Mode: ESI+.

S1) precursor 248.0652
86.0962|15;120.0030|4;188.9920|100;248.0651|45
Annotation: Composition C7H16NNaO5P+; not identified further. Another ion of the same compound would help confirm this. Confidence 0.95. tR 1.5 min.
Assigned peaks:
- 248.0651 C7H16NNaO5P+ precursor
- 188.9920 C4H7NaO5P+ loss of C3H9N
- 86.0962 C5H12N+

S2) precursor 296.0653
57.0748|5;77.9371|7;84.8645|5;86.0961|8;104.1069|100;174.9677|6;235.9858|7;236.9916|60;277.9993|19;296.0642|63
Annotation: C8H20NO6P, seen as [M+K]+; assigned to Glycero-3-phosphocholine, C[N+](C)(C)CCOP(=O)([O-])OCC(O)CO. Likely class: Glycerophospholipids. Confidence 0.92. tR 1.7 min.
Ranked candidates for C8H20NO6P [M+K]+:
- Glycero-3-phosphocholine, C[N+](C)(C)CCOP(=O)([O-])OCC(O)CO, p=0.92
- none of these, p=0.08
Assigned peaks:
- 296.0642 C8H20KNO6P+ precursor
- 236.9916 C5H11KO6P+ from *CCOP(=O)([O-])OCC(O)CO
- 104.1069 C5H14NO+ choline
- 86.0961 C5H12N+

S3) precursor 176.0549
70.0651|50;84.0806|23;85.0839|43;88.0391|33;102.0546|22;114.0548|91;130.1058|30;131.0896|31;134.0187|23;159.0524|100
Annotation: Composition C6H10NO5+; not identified further. Likely class: Carboxylic acids and derivatives. Confidence 0.97. tR 1.8 min.
Ranked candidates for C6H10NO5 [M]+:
- O=C(O)C=[N+](CCO)CC(=O)O (in silico), p=0.10
- none of these, p=0.90
Assigned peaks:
- 114.0548 C5H8NO2+ loss of CH2O3
- 102.0546 C4H8NO2+ loss of C2H2O3
- 88.0391 C3H6NO2+ loss of C3H4O3
- 70.0651 C4H8N+

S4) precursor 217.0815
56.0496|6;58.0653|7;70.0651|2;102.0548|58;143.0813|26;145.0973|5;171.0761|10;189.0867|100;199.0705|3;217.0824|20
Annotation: Composition C8H13N2O5+; not identified further. Likely class: Carboxylic acids and derivatives. Confidence 1.00. tR 1.9 min.
Assigned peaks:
- 217.0824 C8H13N2O5+ precursor
- 189.0867 C7H13N2O4+ loss of CO
- 171.0761 C7H11N2O3+ loss of CH2O2
- 145.0973 C6H13N2O2+ loss of C2O3
- 143.0813 C6H11N2O2+ loss of C2H2O3
- 102.0548 C4H8NO2+
- 58.0653 C3H8N+
- 56.0496 C3H6N+

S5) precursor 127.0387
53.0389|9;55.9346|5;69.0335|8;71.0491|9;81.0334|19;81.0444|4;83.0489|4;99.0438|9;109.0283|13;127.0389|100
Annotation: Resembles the [M+H-H2O]+ spectrum of Monomethyl glutaric acid (COC(=O)CCCC(=O)O, m/z 129.0546); the precursor differs by -H2. That gives C6H7O3+. Treat the relationship as a lead only. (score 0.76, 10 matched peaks). tR 2.0 min.
Assigned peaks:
- 127.0389 C6H7O3+ precursor
- 109.0283 C6H5O2+ loss of H2O
- 99.0438 C5H7O2+ loss of CO
- 83.0489 C5H7O+ loss of CO2
- 81.0334 C5H5O+ loss of CH2O2
- 71.0491 C4H7O+ loss of C2O2
- 69.0335 C4H5O+ loss of C2H2O2
- 53.0389 C4H5+ loss of C2H2O3

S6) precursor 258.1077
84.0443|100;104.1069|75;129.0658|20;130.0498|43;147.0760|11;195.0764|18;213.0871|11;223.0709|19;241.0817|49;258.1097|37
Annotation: Composition C10H16N3O5+; not identified further. Another ion of the same compound would help confirm this. Confidence 0.97. tR 2.8 min.
Assigned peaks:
- 258.1097 C10H16N3O5+ precursor
- 241.0817 C10H13N2O5+ loss of NH3
- 223.0709 C10H11N2O4+ loss of H2O + NH3
- 213.0871 C9H13N2O4+ loss of CH3NO
- 195.0764 C9H11N2O3+ loss of CH5NO2
- 147.0760 C5H11N2O3+
- 130.0498 C5H8NO3+
- 129.0658 C5H9N2O2+
- 84.0443 C4H6NO+

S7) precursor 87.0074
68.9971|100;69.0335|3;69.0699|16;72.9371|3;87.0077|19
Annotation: Composition C3H3O3+; not identified further. Confidence 0.99. tR 2.9 min.
Assigned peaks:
- 87.0077 C3H3O3+ precursor
- 68.9971 C3HO2+ loss of H2O

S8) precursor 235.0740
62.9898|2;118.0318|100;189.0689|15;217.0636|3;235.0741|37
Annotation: Ion C8H15N2O4S+, likely [M+H]+ of C8H14N2O4S; structure open. Confidence 0.90. tR 5.2 min.
Ranked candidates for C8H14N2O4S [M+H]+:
- CC(NC(=O)C1C[S+]([O-])CCN1)C(=O)O (in silico), p=0.14
- none of these, p=0.86
Assigned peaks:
- 235.0741 C8H15N2O4S+ precursor
- 189.0689 C7H13N2O2S+ loss of CH2O2
- 118.0318 C4H8NOS+

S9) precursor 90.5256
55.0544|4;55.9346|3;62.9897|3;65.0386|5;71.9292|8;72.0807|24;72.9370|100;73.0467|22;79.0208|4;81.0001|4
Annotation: No annotation. tR 5.2 min.

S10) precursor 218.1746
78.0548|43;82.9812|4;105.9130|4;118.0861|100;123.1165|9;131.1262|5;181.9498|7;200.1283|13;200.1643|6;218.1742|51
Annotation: Ion C11H24NO3+, likely [M+H]+ of C11H23NO3; structure open. Confidence 0.97. tR 5.9 min.
Ranked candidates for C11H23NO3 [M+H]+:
- CC1(C)CC(O)CC(C)(C)N1CC(O)O (in silico), p=0.15
- 1-(2-hydroxyethoxy)-2,2,6,6-tetramethylpiperidin-4-ol, CC1(C)CC(O)CC(C)(C)N1OCCO, p=0.05
- none of these, p=0.80
Assigned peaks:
- 218.1742 C11H24NO3+ precursor
- 200.1643 C11H22NO2+ loss of H2O
- 123.1165 C9H15+ loss of C2H9NO3
- 118.0861 C5H12NO2+
- 78.0548 C2H8NO2+

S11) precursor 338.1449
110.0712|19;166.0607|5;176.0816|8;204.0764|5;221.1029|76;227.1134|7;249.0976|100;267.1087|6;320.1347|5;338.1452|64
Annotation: Composition C14H20N5O5+; not identified further. Confidence 1.00. tR 6.5 min.
Ranked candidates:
- CC(NC(=O)C(Cc1cnc[nH]1)NC(=O)C1CCC(=O)N1)C(=O)O as [M+H]+, p=0.30
- CC(NC(=O)C(Cc1cnc[nH]1)NC(=O)C(N)CCC(=O)O)C(=O)O as [M+H-H2O]+, p=0.15
- none of these, p=0.55
Assigned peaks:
- 338.1452 C14H20N5O5+ precursor
- 320.1347 C14H18N5O4+ loss of H2O
- 267.1087 C11H15N4O4+ loss of C3H5NO
- 249.0976 C11H13N4O3+ loss of C3H7NO2
- 227.1134 C9H15N4O3+
- 221.1029 C10H13N4O2+
- 204.0764 C10H10N3O2+
- 176.0816 C9H10N3O+
- 166.0607 C7H8N3O2+
- 110.0712 C5H8N3+

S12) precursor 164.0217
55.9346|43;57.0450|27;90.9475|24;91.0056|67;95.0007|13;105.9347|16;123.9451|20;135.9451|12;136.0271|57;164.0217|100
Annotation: Composition C4H7ClN3O2+; not identified further. Another ion of the same compound would help confirm this. Confidence 0.91. tR 6.8 min.
Assigned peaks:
- 164.0217 C4H7ClN3O2+ precursor
- 136.0271 C3H7ClN3O+ loss of CO
- 91.0056 C2H4ClN2+ loss of C2H3NO2
- 57.0450 C2H5N2+

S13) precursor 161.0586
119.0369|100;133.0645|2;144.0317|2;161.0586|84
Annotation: Composition C5H10ClN4+; not identified further. Confidence 0.93. tR 7.5 min.
Assigned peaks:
- 161.0586 C5H10ClN4+ precursor
- 119.0369 C4H8ClN2+ loss of CH2N2

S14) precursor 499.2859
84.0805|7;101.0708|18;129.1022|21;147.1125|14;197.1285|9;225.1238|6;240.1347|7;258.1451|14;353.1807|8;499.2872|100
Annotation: Ion C22H39N6O7+, likely [M+H]+ of C22H38N6O7; structure open. Confidence 0.95. tR 7.8 min.
Ranked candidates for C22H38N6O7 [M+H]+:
- CC(C)CC(NC(=O)C1CCC(=O)N1)C(=O)NC(CCC(N)=O)C(=O)NC(CCCCN)C(=O)O (in silico), p=0.09
- CCC(C)C(NC(=O)C1CCC(=O)N1)C(=O)NC(CCC(N)=O)C(=O)NC(CCCCN)C(=O)O (in silico), p=0.08
- none of these, p=0.83
Assigned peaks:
- 499.2872 C22H39N6O7+ precursor
- 353.1807 C16H25N4O5+
- 258.1451 C11H20N3O4+
- 240.1347 C11H18N3O3+
- 225.1238 C11H17N2O3+
- 197.1285 C10H17N2O2+
- 147.1125 C6H15N2O2+
- 129.1022 C6H13N2O+
- 101.0708 C4H9N2O+
- 84.0805 C5H10N+

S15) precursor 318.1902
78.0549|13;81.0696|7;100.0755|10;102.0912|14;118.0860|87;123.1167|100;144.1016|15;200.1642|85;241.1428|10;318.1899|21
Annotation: Composition C15H28NO6+; not identified further. Confidence 0.98. tR 8.5 min.
Assigned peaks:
- 318.1899 C15H28NO6+ precursor
- 241.1428 C13H21O4+ loss of C2H7NO2
- 200.1642 C11H22NO2+
- 144.1016 C7H14NO2+
- 123.1167 C9H15+
- 118.0860 C5H12NO2+
- 102.0912 C5H12NO+
- 100.0755 C5H10NO+
- 81.0696 C6H9+
- 78.0549 C2H8NO2+

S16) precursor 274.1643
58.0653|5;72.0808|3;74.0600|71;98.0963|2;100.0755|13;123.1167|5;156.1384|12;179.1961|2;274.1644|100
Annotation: Ion C13H24NO5+, likely [M+H]+ of C13H23NO5; structure open. Likely class: Piperidines. Confidence 0.99. tR 8.9 min.
Ranked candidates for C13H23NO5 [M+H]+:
- CC1(C)CC(OC(=O)CCC(=O)O)CC(C)(C)N1O, p=0.42
- CC(C(=O)O)C(=O)OC1CC(C)(C)N(O)C(C)(C)C1, p=0.17
- CC1(C)CCC(OC(=O)CCC(=O)O)C(C)(C)N1O, p=0.06
- 1-O-ethyl 2-O-(1-hydroxy-2,2,6,6-tetramethylpiperidin-4-yl), CCOC(=O)C(=O)OC1CC(C)(C)N(O)C(C)(C)C1, p=0.05
- CC1(C)C(O)CCN(OC(=O)CCC(=O)O)C1(C)C, p=0.05
- none of these, p=0.25
Assigned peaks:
- 274.1644 C13H24NO5+ precursor
- 156.1384 C9H18NO+
- 123.1167 C9H15+
- 100.0755 C5H10NO+
- 74.0600 C3H8NO+
- 72.0808 C4H10N+
- 58.0653 C3H8N+

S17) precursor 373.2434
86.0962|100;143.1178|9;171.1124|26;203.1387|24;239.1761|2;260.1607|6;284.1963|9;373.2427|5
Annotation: Ion C17H33N4O5+, likely [M+H]+ of C17H32N4O5; structure open. Confidence 0.98. tR 9.3 min.
Ranked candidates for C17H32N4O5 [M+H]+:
- CCC(C)C(NC(=O)CN)C(=O)NC(CC(C)C)C(=O)NC(C)C(=O)O, p=0.07
- CCC(C)C(NC(=O)C(C)NC(=O)C(NC(=O)CN)C(C)CC)C(=O)O (in silico), p=0.05
- none of these, p=0.88
Assigned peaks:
- 373.2427 C17H33N4O5+ precursor
- 284.1963 C14H26N3O3+ loss of C3H7NO2
- 260.1607 C11H22N3O4+
- 203.1387 C9H19N2O3+
- 171.1124 C8H15N2O2+
- 143.1178 C7H15N2O+
- 86.0962 C5H12N+

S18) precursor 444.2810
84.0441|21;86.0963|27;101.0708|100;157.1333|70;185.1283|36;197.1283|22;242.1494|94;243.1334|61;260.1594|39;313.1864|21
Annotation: Ion C20H38N5O6+, likely [M+H]+ of C20H37N5O6; structure open. Confidence 0.99. tR 9.7 min.
Assigned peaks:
- 313.1864 C14H25N4O4+
- 260.1594 C11H22N3O4+
- 243.1334 C11H19N2O4+
- 242.1494 C11H20N3O3+
- 197.1283 C10H17N2O2+
- 185.1283 C9H17N2O2+
- 157.1333 C8H17N2O+
- 101.0708 C4H9N2O+
- 86.0963 C5H12N+
- 84.0441 C4H6NO+

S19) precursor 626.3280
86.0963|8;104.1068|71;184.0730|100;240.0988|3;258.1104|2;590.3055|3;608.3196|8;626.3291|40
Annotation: Ion C28H53NO12P+, likely [M+H]+ of C28H52NO12P; structure open. Confidence 0.95. tR 10.6 min.
Assigned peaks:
- 626.3291 C28H53NO12P+ precursor
- 608.3196 C28H51NO11P+ loss of H2O
- 184.0730 C5H15NO4P+
- 104.1068 C5H14NO+
- 86.0963 C5H12N+

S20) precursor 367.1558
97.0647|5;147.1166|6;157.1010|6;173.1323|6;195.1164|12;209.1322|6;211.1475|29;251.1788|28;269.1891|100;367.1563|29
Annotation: Level 3: related to the [M+H]+ ion of testosterone sulfate, CC12CCC(=O)C=C1CCC1C2CCC2(C)C(OS(=O)(=O)O)CCC12, with -H2 (-2.0157 Da). Ion C19H27O5S+, neutral C19H26O5S. Treat the relationship as a lead only. tR 10.6 min.
Assigned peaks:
- 367.1563 C19H27O5S+ precursor
- 269.1891 C19H25O+ loss of H2O4S
- 211.1475 C16H19+
- 209.1322 C16H17+
- 195.1164 C15H15+
- 173.1323 C13H17+
- 157.1010 C12H13+
- 147.1166 C11H15+
- 97.0647 C6H9O+

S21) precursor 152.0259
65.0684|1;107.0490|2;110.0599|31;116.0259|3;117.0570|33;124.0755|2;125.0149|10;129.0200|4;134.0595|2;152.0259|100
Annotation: Composition C8H7ClN+; not identified further. Confidence 0.91. tR 11.3 min.
Ranked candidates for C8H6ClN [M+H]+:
- 6-chloro-1H-indole, Clc1ccc2cc[nH]c2c1, p=0.06
- 5-chloro-1H-indole, Clc1ccc2[nH]ccc2c1, p=0.05
- none of these, p=0.89
Assigned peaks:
- 152.0259 C8H7ClN+ precursor
- 125.0149 C7H6Cl+ loss of HCN
- 117.0570 C8H7N+•

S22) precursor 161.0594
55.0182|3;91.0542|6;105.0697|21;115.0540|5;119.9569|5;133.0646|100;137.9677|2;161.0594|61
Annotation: Composition C10H9O2+; not identified further. Confidence 1.00. tR 11.8 min.
Assigned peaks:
- 161.0594 C10H9O2+ precursor
- 133.0646 C9H9O+ loss of CO
- 115.0540 C9H7+ loss of CH2O2
- 105.0697 C8H9+ loss of C2O2
- 91.0542 C7H7+ loss of C3H2O2

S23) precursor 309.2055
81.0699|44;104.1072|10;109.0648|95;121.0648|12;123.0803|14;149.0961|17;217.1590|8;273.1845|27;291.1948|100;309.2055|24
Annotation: Composition C18H29O4+; not identified further. Confidence 0.98. tR 11.8 min.
Assigned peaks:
- 309.2055 C18H29O4+ precursor
- 291.1948 C18H27O3+ loss of H2O
- 273.1845 C18H25O2+ loss of 2 H2O
- 217.1590 C15H21O+ loss of C3H8O3
- 149.0961 C10H13O+
- 123.0803 C8H11O+
- 121.0648 C8H9O+
- 109.0648 C7H9O+
- 81.0699 C6H9+

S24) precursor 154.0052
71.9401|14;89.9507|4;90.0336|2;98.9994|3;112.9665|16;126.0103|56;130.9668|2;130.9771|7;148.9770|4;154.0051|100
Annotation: Composition C7H5ClNO+; not identified further. Confidence 0.95. tR 12.2 min.
Ranked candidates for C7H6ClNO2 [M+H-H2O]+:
- 2-amino-5-chlorobenzoic acid, Nc1ccc(Cl)cc1C(=O)O, p=0.13
- 2-Amino-4-chlorobenzoic acid, Nc1cc(Cl)ccc1C(=O)O, p=0.05
- 2-Amino-3-chlorobenzoic acid, Nc1c(Cl)cccc1C(=O)O, p=0.03
- none of these, p=0.79
Assigned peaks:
- 154.0051 C7H5ClNO+ precursor
- 126.0103 C6H5ClN+ loss of CO
- 112.9665 C4ClNO+•
- 98.9994 C5H4Cl+ loss of C2HNO

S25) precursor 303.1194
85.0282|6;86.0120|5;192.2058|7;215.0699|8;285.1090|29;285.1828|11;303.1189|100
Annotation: Composition C15H20NaO5+; not identified further. Confidence 0.96. tR 12.4 min.
Assigned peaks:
- 303.1189 C15H20NaO5+ precursor
- 285.1090 C15H18NaO4+ loss of H2O
- 215.0699 C13H11O3+ loss of C2H9NaO2
- 85.0282 C4H5O2+

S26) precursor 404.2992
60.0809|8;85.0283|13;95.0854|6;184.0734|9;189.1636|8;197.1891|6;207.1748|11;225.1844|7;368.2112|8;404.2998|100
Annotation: [M+H]+ of CAR 14:0;O2, C21H41NO6 (rule-based lipid annotation). Only the carbons, unsaturation and extra oxygens of the chain are known. tR 12.5 min.
Assigned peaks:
- 404.2998 C21H42NO6+ precursor
- 225.1844 C14H25O2+
- 207.1748 C14H23O+
- 197.1891 C13H25O+
- 189.1636 C14H21+
- 184.0734 C9H12O4+•
- 95.0854 C7H11+
- 85.0283 C4H5O2+
- 60.0809 C3H10N+

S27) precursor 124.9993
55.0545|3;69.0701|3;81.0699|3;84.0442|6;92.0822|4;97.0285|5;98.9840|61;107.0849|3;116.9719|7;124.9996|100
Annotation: Composition C2H6O4P+; not identified further. Possibly formed in the source. Confidence 0.97. tR 13.3 min.
Assigned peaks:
- 124.9996 C2H6O4P+ precursor
- 98.9840 H4O4P+ loss of C2H2

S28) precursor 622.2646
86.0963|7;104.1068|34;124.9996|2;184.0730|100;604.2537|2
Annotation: Ion C24H49NO13PS+; neutral C24H48NO13PS, RDBE 2; structure open. tR 13.5 min.
Assigned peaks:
- 184.0730 C5H15NO4P+
- 104.1068 C5H14NO+
- 86.0963 C5H12N+

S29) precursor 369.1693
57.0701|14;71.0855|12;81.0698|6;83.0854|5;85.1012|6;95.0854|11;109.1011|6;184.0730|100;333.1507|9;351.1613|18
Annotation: The ion is best explained as C22H25O5+. tR 13.6 min.
Assigned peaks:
- 184.0730 C9H12O4+•
- 109.1011 C8H13+
- 95.0854 C7H11+
- 85.1012 C6H13+
- 83.0854 C6H11+
- 81.0698 C6H9+
- 71.0855 C5H11+
- 57.0701 C4H9+

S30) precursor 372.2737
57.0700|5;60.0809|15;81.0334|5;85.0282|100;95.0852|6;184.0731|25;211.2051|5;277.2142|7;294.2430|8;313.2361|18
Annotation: Fragments are those of a acylcarnitine. Mass fits CAR 13:1;O, C20H37NO5, as [M+H]+. Only the carbons, unsaturation and extra oxygens of the chain are known. tR 13.7 min.
Assigned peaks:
- 313.2361 C18H33O4+ loss of C2H5NO
- 294.2430 C18H32NO2+ loss of C2H6O3
- 211.2051 C14H27O+
- 184.0731 C9H12O4+•
- 95.0852 C7H11+
- 85.0282 C4H5O2+
- 81.0334 C5H5O+
- 60.0809 C3H10N+
- 57.0700 C4H9+

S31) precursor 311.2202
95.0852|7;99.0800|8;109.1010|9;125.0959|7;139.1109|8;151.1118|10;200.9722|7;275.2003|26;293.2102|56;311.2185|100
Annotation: C18H30O4, [M+H]+: FA 18:3;O2 or an isomer (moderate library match). The places of the oxygens and of any double bond are not determined. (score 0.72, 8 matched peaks). tR 13.9 min.
Assigned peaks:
- 311.2185 C18H31O4+ precursor
- 293.2102 C18H29O3+ loss of H2O
- 275.2003 C18H27O2+ loss of 2 H2O
- 151.1118 C10H15O+
- 125.0959 C8H13O+
- 109.1010 C8H13+
- 99.0800 C6H11O+
- 95.0852 C7H11+

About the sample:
Organism or sample type: Homo sapiens
Material: plasma
Method: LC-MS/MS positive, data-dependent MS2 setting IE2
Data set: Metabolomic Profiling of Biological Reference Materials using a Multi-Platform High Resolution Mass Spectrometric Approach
Tags: Metabolomics, Biofluid
